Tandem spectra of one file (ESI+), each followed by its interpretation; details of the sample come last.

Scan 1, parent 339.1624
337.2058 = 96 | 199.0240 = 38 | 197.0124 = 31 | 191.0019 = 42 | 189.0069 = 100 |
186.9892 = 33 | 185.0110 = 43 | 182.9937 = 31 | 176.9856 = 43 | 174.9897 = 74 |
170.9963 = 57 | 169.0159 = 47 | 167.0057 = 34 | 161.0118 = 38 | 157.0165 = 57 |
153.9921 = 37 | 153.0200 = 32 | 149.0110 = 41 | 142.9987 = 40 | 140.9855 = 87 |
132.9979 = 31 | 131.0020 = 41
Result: Not annotated. Eluted at 8.0 min.

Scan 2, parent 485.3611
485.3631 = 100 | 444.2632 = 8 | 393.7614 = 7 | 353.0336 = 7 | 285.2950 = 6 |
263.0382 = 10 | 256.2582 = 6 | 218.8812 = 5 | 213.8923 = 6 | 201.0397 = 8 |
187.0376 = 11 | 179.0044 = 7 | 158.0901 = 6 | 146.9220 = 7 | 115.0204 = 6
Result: No confident match or formula. Eluted at 8.3 min.

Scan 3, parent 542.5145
526.5126 = 17 | 525.5060 = 27 | 524.5031 = 100 (C33H66NO3+ (H2O lost)) | 507.4964 = 16 | 506.4920 = 62 (C33H64NO2+ (2 H2O lost)) |
488.4798 = 13 | 313.2909 = 6 | 312.2872 = 13 | 294.2742 = 7 | 284.2960 = 32 (C18H38NO+) |
271.2831 = 13 | 270.2799 = 87 (C17H36NO+) | 266.2828 = 14 | 254.2837 = 14 (C17H36N+) | 254.2470 = 23 (C16H32NO+) |
253.2701 = 22 | 252.2689 = 49 (C17H34N+) | 240.2737 = 14 | 238.2346 = 6 | 163.1510 = 7 |
100.0806 = 9 | 98.0618 = 6
Result: Likely formula C33H67NO4 ([M+H]+, ion C33H68NO4+). Class: Sphingolipids. Eluted at 9.8 min.

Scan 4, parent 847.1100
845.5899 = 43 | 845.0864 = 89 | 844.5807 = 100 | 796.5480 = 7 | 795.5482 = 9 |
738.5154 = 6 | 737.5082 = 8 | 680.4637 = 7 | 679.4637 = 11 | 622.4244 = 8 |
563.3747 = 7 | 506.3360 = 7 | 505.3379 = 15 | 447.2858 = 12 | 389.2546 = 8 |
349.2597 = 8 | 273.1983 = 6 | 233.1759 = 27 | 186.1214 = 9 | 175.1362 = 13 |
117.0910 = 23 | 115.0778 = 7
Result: Unknown. Eluted at 9.5 min.

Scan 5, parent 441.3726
423.3615 = 56 (C30H47O+ (H2O lost)) | 229.1945 = 95 (C17H25+) | 215.1791 = 69 (C16H23+) | 203.1787 = 100 (C15H23+) | 201.1642 = 53 (C15H21+) |
189.1640 = 65 (C14H21+) | 187.1482 = 35 (C14H19+) | 177.1633 = 43 (C13H21+) | 175.1485 = 63 (C13H19+) | 173.1321 = 35 (C13H17+) |
163.1489 = 65 (C12H19+) | 161.1330 = 58 (C12H17+) | 159.1171 = 45 (C12H15+) | 149.1332 = 53 (C11H17+) | 147.1174 = 55 (C11H15+) |
135.1171 = 51 (C10H15+) | 133.1005 = 51 (C10H13+) | 121.1022 = 34 (C9H13+) | 119.0862 = 42 (C9H11+) | 109.1019 = 42 (C8H13+) |
107.0856 = 40 (C8H11+) | 95.0864 = 48 (C7H11+)
Result: [M+H]+, C30H48O2, CC1(C)C=CC2(C)CCC3(C)C(=CCC4C5(C)CCC(O)C(C)(CO)C5CCC43C)C2C1, Soyaspongenol C [level 2]. Eluted at 7.3 min.

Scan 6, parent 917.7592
442.3771 = 29 | 441.3742 = 100 (C30H49O2+) | 425.3654 = 6 | 424.3668 = 23 | 423.3604 = 69 |
411.3622 = 10 (C29H47O+) | 405.3500 = 6 | 383.3331 = 8 (C27H43O+) | 247.2049 = 16 (C17H27O+) | 233.1905 = 13 (C16H25O+) |
229.1954 = 11 (C17H25+) | 221.1891 = 14 | 219.1735 = 8 | 217.1938 = 11 | 207.1738 = 10 (C14H23O+) |
203.1806 = 14 (C15H23+) | 201.1660 = 7 | 193.1580 = 8 (C13H21O+) | 189.1647 = 9 (C14H21+) | 177.1618 = 10 |
149.1326 = 7 (C11H17+) | 121.1027 = 6
Result: The ion is C60H101O6+. Class: Prenol lipids. Eluted at 7.3 min.

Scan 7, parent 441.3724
423.3617 = 56 (C30H47O+ (H2O lost)) | 229.1955 = 96 (C17H25+) | 215.1796 = 69 (C16H23+) | 203.1794 = 97 (C15H23+) | 201.1637 = 53 (C15H21+) |
189.1639 = 69 (C14H21+) | 187.1478 = 40 (C14H19+) | 177.1640 = 46 (C13H21+) | 175.1482 = 74 (C13H19+) | 173.1327 = 42 (C13H17+) |
163.1482 = 100 (C12H19+) | 161.1326 = 77 (C12H17+) | 159.1170 = 48 (C12H15+) | 149.1325 = 58 (C11H17+) | 147.1167 = 53 (C11H15+) |
135.1167 = 68 (C10H15+) | 133.1016 = 60 (C10H13+) | 121.1017 = 57 (C9H13+) | 119.0859 = 48 (C9H11+) | 109.1016 = 46 (C8H13+) |
107.0862 = 43 (C8H11+) | 95.0862 = 57 (C7H11+)
Result: [M+H]+, C30H48O2, CC12CCC3C(C)(CO)C(O)CCC3(C)C1CC=C1C3CC(C)(C)C=CC3(C)CCC12C, Soyaspongenol C [level 2] Co-elutes with scan 6, which gives this ion as a fragment: possibly formed in the source. Eluted at 7.3 min.

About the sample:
Organism: Mus musculus
MS platform: impact
Extract: methanol-water (1:1)
Material: caecum tissue
Method: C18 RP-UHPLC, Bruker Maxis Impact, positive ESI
Health: healthy
Project: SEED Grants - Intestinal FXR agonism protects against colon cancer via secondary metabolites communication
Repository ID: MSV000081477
